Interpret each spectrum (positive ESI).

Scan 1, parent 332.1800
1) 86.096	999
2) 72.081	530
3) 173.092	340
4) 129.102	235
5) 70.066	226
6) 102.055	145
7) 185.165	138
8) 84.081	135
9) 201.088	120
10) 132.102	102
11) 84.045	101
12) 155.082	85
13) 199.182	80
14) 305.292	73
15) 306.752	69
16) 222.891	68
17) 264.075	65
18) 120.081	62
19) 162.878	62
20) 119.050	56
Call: C14H26N3O6+; most likely C14H25N3O6 as [M+H]+. No structure assigned. Estimated probability 0.98. RT 1.0 min.
Peak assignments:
- 201.088 C8H13N2O4+
- 185.165 C10H21N2O+
- 173.092 C7H13N2O3+
- 155.082 C7H11N2O2+
- 132.102 C6H14NO2+
- 129.102 C6H13N2O+
- 120.081 C8H10N+
- 119.050 C8H7O+
- 102.055 C4H8NO2+
- 86.096 C5H12N+
- 84.081 C5H10N+
- 84.045 C4H6NO+
- 72.081 C4H10N+
- 70.066 C4H8N+
Candidates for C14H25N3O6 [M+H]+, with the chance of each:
- Glu-Ala-Leu, CC(C)CC(NC(=O)C(C)NC(=O)C(N)CCC(=O)O)C(=O)O, p=0.17
- Glu-Ala-Ile, CCC(C)C(NC(=O)C(C)NC(=O)C(N)CCC(=O)O)C(=O)O, p=0.12
- none of these, p=0.71

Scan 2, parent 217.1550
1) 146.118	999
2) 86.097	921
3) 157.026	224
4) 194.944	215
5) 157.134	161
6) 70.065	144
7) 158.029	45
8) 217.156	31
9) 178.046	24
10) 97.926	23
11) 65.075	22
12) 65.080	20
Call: C10H21N2O3+; most likely C10H20N2O3 as [M+H]+. No structure assigned. Class: Carboxylic acids and derivatives. Estimated probability 0.97. RT 1.9 min.
Peak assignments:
- 217.156 C10H21N2O3+ precursor
- 157.134 C8H17N2O+
- 146.118 C7H16NO2+
- 86.097 C5H12N+
- 70.065 C4H8N+

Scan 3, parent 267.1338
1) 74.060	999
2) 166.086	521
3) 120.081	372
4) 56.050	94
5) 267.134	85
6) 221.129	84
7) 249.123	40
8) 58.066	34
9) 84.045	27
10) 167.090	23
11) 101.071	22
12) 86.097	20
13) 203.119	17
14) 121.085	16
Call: H-Thr-Phe-OH, C13H18N2O4, [M+H]+, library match (level 2). SMILES OC(=O)C(Cc1ccccc1)NC(=O)C(N)C(C)O. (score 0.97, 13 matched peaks). RT 1.0 min.
Peak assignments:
- 267.134 C13H19N2O4+ precursor
- 249.123 C13H17N2O3+
- 221.129 C12H17N2O2+
- 203.119 C12H15N2O+
- 166.086 C9H12NO2+ (piece *NC(Cc1ccccc1)C(=O)O)
- 120.081 C8H10N+ phenylalanine immonium
- 101.071 C4H9N2O+
- 86.097 C5H12N+
- 84.045 C4H6NO+
- 74.060 C3H8NO+
- 58.066 C3H8N+
- 56.050 C3H6N+

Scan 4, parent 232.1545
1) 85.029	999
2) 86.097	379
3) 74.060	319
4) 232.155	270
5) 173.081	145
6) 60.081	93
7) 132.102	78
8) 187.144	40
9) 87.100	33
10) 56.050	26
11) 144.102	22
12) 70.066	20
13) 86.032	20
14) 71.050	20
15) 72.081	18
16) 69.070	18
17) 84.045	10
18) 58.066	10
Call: Lipid: CAR 4:0 (C11H21NO4, [M+H]+). RT 0.7 min.
Peak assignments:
- 232.155 C11H22NO4+ precursor
- 173.081 C8H13O4+
- 132.102 C6H14NO2+
- 86.097 C5H12N+
- 85.029 C4H5O2+
- 74.060 C3H8NO+
- 60.081 C3H10N+

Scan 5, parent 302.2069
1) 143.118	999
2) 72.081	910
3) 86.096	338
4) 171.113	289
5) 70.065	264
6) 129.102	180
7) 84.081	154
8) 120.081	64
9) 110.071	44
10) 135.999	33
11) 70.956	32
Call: C14H28N3O4+; most likely C14H27N3O4 as [M+H]+. No structure assigned. Estimated probability 0.98. RT 2.0 min.
Peak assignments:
- 171.113 C8H15N2O2+
- 143.118 C7H15N2O+
- 129.102 C6H13N2O+
- 120.081 C8H10N+
- 110.071 C5H8N3+
- 86.096 C5H12N+
- 84.081 C5H10N+
- 72.081 C4H10N+
- 70.065 C4H8N+
Candidates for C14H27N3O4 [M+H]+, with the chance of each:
- Ala-Val-Ile, CCC(C)C(NC(=O)C(NC(=O)C(C)N)C(C)C)C(=O)O, p=0.17
- Ala-Val-Leu, CC(C)CC(NC(=O)C(NC(=O)C(C)N)C(C)C)C(=O)O, p=0.12
- none of these, p=0.71

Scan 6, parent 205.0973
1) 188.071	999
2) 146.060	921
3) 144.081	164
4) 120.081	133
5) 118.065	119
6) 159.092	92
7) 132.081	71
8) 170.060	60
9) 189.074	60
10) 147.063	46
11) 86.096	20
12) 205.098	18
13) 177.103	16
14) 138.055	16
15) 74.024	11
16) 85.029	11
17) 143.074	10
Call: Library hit: Tryptophan; C11H12N2O2; [M+H]+; NC(Cc1c[nH]c2ccccc12)C(=O)O. Ambiguous: O=C(O)CNCc1c[nH]c2ccccc12 fits too. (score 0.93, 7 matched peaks). RT 0.8 min.
Peak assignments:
- 205.098 C11H13N2O2+ precursor
- 188.071 C11H10NO2+
- 170.060 C11H8NO+
- 159.092 C10H11N2+
- 146.060 C9H8NO+
- 144.081 C10H10N+
- 132.081 C9H10N+
- 118.065 C8H8N+
- 74.024 C2H4NO2+

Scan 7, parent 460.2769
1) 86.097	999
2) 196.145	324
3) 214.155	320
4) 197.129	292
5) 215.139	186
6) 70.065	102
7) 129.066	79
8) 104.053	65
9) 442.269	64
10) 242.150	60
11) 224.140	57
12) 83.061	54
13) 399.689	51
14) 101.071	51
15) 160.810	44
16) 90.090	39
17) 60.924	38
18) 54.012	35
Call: C20H38N5O7+; most likely C20H37N5O7 as [M+H]+. No structure assigned. Estimated probability 0.97. RT 1.6 min.
Peak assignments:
- 242.150 C11H20N3O3+
- 224.140 C11H18N3O2+
- 215.139 C10H19N2O3+
- 214.155 C10H20N3O2+
- 197.129 C10H17N2O2+
- 196.145 C10H18N3O+
- 129.066 C5H9N2O2+
- 101.071 C4H9N2O+
- 86.097 C5H12N+
- 83.061 C4H7N2+
- 70.065 C4H8N+

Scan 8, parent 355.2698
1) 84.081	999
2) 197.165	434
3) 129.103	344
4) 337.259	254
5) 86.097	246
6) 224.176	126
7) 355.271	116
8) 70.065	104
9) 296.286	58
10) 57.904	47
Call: Composition C18H35N4O3+; not identified further. Estimated probability 0.99. RT 1.0 min.
Peak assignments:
- 355.271 C18H35N4O3+ precursor
- 337.259 C18H33N4O2+
- 224.176 C12H22N3O+
- 197.165 C11H21N2O+
- 129.103 C6H13N2O+
- 86.097 C5H12N+
- 84.081 C5H10N+
- 70.065 C4H8N+

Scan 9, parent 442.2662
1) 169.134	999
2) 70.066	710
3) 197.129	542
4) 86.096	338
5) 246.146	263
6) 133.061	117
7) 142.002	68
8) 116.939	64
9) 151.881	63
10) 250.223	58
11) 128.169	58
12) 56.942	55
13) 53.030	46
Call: C20H36N5O6+; most likely C20H35N5O6 as [M+H]+. No structure assigned. Estimated probability 0.98. RT 1.1 min.
Peak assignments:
- 250.223 C10H28N5O2+
- 246.146 C10H20N3O4+
- 197.129 C10H17N2O2+
- 169.134 C9H17N2O+
- 133.061 C4H9N2O3+
- 86.096 C5H12N+
- 70.066 C4H8N+
Candidates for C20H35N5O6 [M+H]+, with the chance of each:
- CC(C)CC(NC(=O)C(NC(=O)C1CCCN1)C(C)C)C(=O)NC(CC(N)=O)C(=O)O (in silico), p=0.10
- CCC(C)C(NC(=O)C(NC(=O)C1CCCN1)C(C)C)C(=O)NC(CC(N)=O)C(=O)O (in silico), p=0.05
- none of these, p=0.85

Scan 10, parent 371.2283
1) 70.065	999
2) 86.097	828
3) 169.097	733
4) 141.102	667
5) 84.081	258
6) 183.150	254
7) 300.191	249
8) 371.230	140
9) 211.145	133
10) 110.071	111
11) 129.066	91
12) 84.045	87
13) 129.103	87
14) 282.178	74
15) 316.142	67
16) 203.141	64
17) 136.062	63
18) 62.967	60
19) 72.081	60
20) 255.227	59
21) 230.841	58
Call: C17H31N4O5+; most likely C17H30N4O5 as [M+H]+. No structure assigned. Class: Polypeptides. Estimated probability 0.99. RT 0.7 min.
Peak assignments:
- 371.230 C17H31N4O5+ precursor
- 300.191 C14H26N3O4+
- 211.145 C11H19N2O2+
- 183.150 C10H19N2O+
- 169.097 C8H13N2O2+
- 141.102 C7H13N2O+
- 129.103 C6H13N2O+
- 129.066 C5H9N2O2+
- 110.071 C5H8N3+
- 86.097 C5H12N+
- 84.081 C5H10N+
- 84.045 C4H6NO+
- 72.081 C4H10N+
- 70.065 C4H8N+
Candidates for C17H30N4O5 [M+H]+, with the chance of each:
- CCC(C)C(NC(=O)C1CCCN1C(=O)C(C)N)C(=O)NC(C)C(=O)O (in silico), p=0.19
- none of these, p=0.81

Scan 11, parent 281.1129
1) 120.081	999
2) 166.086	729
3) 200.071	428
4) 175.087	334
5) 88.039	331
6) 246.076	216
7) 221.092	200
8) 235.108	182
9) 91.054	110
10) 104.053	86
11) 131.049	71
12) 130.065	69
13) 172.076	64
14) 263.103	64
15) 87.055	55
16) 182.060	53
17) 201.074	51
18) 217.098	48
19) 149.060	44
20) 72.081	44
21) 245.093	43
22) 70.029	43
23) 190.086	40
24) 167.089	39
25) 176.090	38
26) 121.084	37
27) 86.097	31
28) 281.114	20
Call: Neutral formula C13H16N2O5 ([M+H]+); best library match Asp-Phe, SMILES NC(CC(=O)O)C(=O)NC(Cc1ccccc1)C(=O)O. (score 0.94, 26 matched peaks). RT 0.9 min.
Peak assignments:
- 281.114 C13H17N2O5+ precursor
- 263.103 C13H15N2O4+
- 246.076 C13H12NO4+
- 245.093 C13H13N2O3+
- 235.108 C12H15N2O3+
- 221.092 C11H13N2O3+ (piece *C(N)C(=O)NC(Cc1ccccc1)C(=O)O)
- 217.098 C12H13N2O2+
- 200.071 C12H10NO2+
- 190.086 C11H12NO2+
- 182.060 C12H8NO+
- 175.087 C10H11N2O+
- 172.076 C11H10NO+
- 166.086 C9H12NO2+ (piece *NC(Cc1ccccc1)C(=O)O)
- 149.060 C9H9O2+ (piece *C(Cc1ccccc1)C(=O)O)
- 131.049 C9H7O+
- 130.065 C9H8N+
- 120.081 C8H10N+ phenylalanine immonium
- 91.054 C7H7+ benzyl/tropylium
- 88.039 C3H6NO2+
- 70.029 C3H4NO+

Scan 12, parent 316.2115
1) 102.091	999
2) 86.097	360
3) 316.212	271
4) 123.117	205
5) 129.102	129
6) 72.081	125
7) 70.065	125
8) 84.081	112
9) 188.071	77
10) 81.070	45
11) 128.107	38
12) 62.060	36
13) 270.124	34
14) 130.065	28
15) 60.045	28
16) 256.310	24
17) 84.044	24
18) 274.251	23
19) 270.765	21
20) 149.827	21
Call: C16H30NO5+; most likely C16H29NO5 as [M+H]+. No structure assigned. Class: Fatty Acyls. Estimated probability 0.94. RT 2.0 min.
Peak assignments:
- 316.212 C16H30NO5+ precursor
- 123.117 C9H15+
- 102.091 C5H12NO+
- 86.097 C5H12N+
- 84.081 C5H10N+
- 81.070 C6H9+
- 72.081 C4H10N+
- 70.065 C4H8N+
Candidates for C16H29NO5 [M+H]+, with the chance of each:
- COC(=O)CCC(=O)OCCN1C(C)(C)CC(O)CC1(C)C, p=0.10
- CC1(C)CC(OC(=O)CCCC(=O)O)CC(C)(C)N1CCO (in silico), p=0.04
- COC(=O)CCC(=O)OC1CC(C)(C)N(CCO)C(C)(C)C1 (in silico), p=0.04
- none of these, p=0.82

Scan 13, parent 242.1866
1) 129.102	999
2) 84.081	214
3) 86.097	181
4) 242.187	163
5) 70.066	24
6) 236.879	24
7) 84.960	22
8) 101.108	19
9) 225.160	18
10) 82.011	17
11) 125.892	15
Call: Composition C12H24N3O2+; not identified further. Estimated probability 0.98. RT 1.9 min.
Peak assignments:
- 242.187 C12H24N3O2+ precursor
- 129.102 C6H13N2O+
- 86.097 C5H12N+
- 84.081 C5H10N+
Candidates, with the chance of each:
- isoleucyl-lysine, CCC(C)C(N)C(=O)NC(CCCCN)C(=O)O as [M+H-H2O]+, p=0.09
- 3-(4-aminobutyl)-6-(2-methylpropyl)piperazine-2,5-dione, CC(C)CC1NC(=O)C(CCCCN)NC1=O as [M+H]+, p=0.08
- none of these, p=0.83

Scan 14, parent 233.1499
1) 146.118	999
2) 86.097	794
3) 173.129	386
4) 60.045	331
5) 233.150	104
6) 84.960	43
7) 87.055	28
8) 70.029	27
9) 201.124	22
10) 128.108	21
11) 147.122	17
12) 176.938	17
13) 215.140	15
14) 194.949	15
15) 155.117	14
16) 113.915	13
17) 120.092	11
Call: C10H21N2O4+; most likely C10H20N2O4 as [M+H]+. No structure assigned. Estimated probability 0.99. RT 1.6 min.
Peak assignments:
- 233.150 C10H21N2O4+ precursor
- 173.129 C8H17N2O2+
- 146.118 C7H16NO2+
- 86.097 C5H12N+
- 60.045 C2H6NO+
Candidates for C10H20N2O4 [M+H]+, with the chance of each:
- CCC(C)C(NC(=O)C(N)CO)C(=O)OC (in silico), p=0.12
- none of these, p=0.88

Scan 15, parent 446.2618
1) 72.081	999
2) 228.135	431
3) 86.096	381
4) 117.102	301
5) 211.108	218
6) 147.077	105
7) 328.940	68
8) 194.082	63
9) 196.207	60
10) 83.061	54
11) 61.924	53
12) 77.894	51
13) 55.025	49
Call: C19H36N5O7+; most likely C19H35N5O7 as [M+H]+. No structure assigned. Estimated probability 0.95. RT 1.4 min.
Peak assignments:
- 228.135 C10H18N3O3+
- 211.108 C10H15N2O3+
- 194.082 C10H12NO3+
- 147.077 C5H11N2O3+
- 117.102 C5H13N2O+
- 86.096 C5H12N+
- 83.061 C4H7N2+
- 72.081 C4H10N+
Candidates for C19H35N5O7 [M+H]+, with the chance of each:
- CC(C)CC(NC(=O)C(CO)NC(=O)C(CCC(N)=O)NC(=O)C(N)C(C)C)C(=O)O (in silico), p=0.10
- CCC(C)C(NC(=O)C(CO)NC(=O)C(CCC(N)=O)NC(=O)C(N)C(C)C)C(=O)O (in silico), p=0.05
- none of these, p=0.85

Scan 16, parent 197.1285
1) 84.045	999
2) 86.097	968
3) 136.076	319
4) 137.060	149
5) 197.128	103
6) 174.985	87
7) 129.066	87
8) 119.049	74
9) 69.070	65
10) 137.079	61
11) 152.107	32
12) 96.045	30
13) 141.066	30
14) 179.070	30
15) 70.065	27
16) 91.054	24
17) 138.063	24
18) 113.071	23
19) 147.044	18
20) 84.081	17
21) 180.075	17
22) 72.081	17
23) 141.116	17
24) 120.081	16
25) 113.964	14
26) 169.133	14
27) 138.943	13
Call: Composition C10H17N2O2+; not identified further. Estimated probability 0.93. RT 0.6 min.
Peak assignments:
- 197.128 C10H17N2O2+ precursor
- 137.060 C8H9O2+
- 136.076 C8H10NO+
- 129.066 C5H9N2O2+
- 119.049 C8H7O+
- 86.097 C5H12N+
- 84.045 C4H6NO+
- 69.070 C5H9+
Candidates, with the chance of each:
- N-(2-hydroxy-3-methylbutyl)-5-oxopyrrolidine-2-carboxamide, CC(C)C(O)CNC(=O)C1CCC(=O)N1 as [M+H-H2O]+, p=0.06
- Fasoracetam, O=C1CCC(C(=O)N2CCCCC2)N1 as [M+H]+, p=0.06
- N-(3-hydroxypentyl)-5-oxopyrrolidine-2-carboxamide, CCC(O)CCNC(=O)C1CCC(=O)N1 as [M+H-H2O]+, p=0.03
- none of these, p=0.85

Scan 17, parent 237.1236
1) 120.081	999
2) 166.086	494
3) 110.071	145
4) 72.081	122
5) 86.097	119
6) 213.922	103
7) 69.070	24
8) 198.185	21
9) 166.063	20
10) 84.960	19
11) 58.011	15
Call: C12H17N2O3+; most likely C12H16N2O3 as [M+H]+. No structure assigned. Estimated probability 0.96. RT 1.2 min.
Peak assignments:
- 166.086 C9H12NO2+
- 120.081 C8H10N+
- 86.097 C5H12N+
- 72.081 C4H10N+
Candidates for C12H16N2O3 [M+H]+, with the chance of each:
- Ala-phe, CC(N)C(=O)NC(Cc1ccccc1)C(=O)O, p=0.30
- none of these, p=0.70

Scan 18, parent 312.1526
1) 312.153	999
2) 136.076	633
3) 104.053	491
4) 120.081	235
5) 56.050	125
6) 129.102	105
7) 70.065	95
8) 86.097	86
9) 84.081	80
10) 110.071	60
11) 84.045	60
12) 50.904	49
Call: Composition C9H22N5O7+; not identified further. Possibly formed in the source. Estimated probability 0.91. RT 0.9 min.
Peak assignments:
- 312.153 C9H22N5O7+ precursor
- 129.102 C6H13N2O+
- 110.071 C5H8N3+
- 86.097 C5H12N+
- 84.081 C5H10N+
- 84.045 C4H6NO+
- 70.065 C4H8N+
- 56.050 C3H6N+

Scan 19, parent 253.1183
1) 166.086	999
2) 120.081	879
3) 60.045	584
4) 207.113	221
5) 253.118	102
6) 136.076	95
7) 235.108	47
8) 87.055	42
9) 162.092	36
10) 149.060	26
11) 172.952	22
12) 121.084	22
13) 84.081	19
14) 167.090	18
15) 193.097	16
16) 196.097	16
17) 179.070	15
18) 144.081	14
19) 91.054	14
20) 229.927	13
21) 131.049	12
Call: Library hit: Ser-phe; C12H16N2O4; [M+H]+; NC(CO)C(=O)NC(Cc1ccccc1)C(=O)O. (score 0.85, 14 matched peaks). RT 0.9 min.
Peak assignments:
- 253.118 C12H17N2O4+ precursor
- 235.108 C12H15N2O3+
- 207.113 C11H15N2O2+
- 166.086 C9H12NO2+ (piece *NC(Cc1ccccc1)C(=O)O)
- 162.092 C10H12NO+
- 149.060 C9H9O2+ (piece *C(Cc1ccccc1)C(=O)O)
- 144.081 C10H10N+
- 136.076 C8H10NO+
- 131.049 C9H7O+
- 120.081 C8H10N+ phenylalanine immonium
- 87.055 C3H7N2O+
- 84.081 C5H10N+
- 60.045 C2H6NO+

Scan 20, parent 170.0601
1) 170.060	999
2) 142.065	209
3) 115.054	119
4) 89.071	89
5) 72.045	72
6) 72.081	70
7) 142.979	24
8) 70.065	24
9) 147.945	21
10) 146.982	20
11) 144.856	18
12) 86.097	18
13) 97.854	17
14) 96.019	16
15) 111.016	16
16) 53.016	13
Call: Composition C11H8NO+; not identified further. Estimated probability 0.98. RT 0.8 min.
Peak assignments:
- 170.060 C11H8NO+ precursor
- 142.065 C10H8N+
- 115.054 C9H7+
Candidates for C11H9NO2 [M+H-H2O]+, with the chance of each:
- Indoleacrylic acid, O=C(O)C=Cc1c[nH]c2ccccc12, p=0.49
- 3-amino-2-naphthoic acid, Nc1cc2ccccc2cc1C(=O)O, p=0.09
- none of these, p=0.42

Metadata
Sample origin: Mus musculus
MS platform: Q Exactive
Study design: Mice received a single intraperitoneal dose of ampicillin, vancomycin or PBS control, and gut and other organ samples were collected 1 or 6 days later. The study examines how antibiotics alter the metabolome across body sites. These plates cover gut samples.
Run details: extract: methanol-water (1:1); material: stomach; method: reverse phase C18, positive ESI, Q Exactive
Study: ABX 3D Mouse Plates 1-16
